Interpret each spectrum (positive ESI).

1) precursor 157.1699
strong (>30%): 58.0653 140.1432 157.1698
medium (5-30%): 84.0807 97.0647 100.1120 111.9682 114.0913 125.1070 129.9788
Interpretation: Likely formula C9H20N2 ([M+H]+, ion C9H21N2+). (p = 0.90). It comes off at 1.4 min.
Peak formulas, by exact mass: 157.1698 = C9H21N2+ (precursor); 140.1432 = C9H18N+; 100.1120 = C6H14N+; 84.0807 = C5H10N+; 58.0653 = C3H8N+

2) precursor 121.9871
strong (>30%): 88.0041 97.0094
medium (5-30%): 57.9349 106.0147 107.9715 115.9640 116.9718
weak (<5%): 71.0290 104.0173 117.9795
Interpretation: No annotation. It comes off at 1.5 min.

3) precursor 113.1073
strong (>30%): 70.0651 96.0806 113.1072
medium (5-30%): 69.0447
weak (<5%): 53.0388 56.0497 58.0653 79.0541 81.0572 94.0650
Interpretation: Likely formula C6H12N2 ([M+H]+, ion C6H13N2+). (p = 0.97). It comes off at 1.4 min.
Peak formulas, by exact mass: 113.1072 = C6H13N2+ (precursor); 96.0806 = C6H10N+; 70.0651 = C4H8N+; 69.0447 = C3H5N2+; 56.0497 = C3H6N+; 53.0388 = C4H5+
Structure candidates for C6H12N2 [M+H]+, most likely first: 2,4,5-trimethyl-2,3-dihydro-1H-imidazole, CC1=C(C)NC(C)N1, p=0.06; 5,6-dimethyl-1,2,3,6-tetrahydropyrazine, CC1=NCCNC1C, p=0.06; none of these, p=0.88

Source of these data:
Mass spectrometer: Q Exactive
Run type: blank
Data set: BAAT knockout mouse metabolome
Accession: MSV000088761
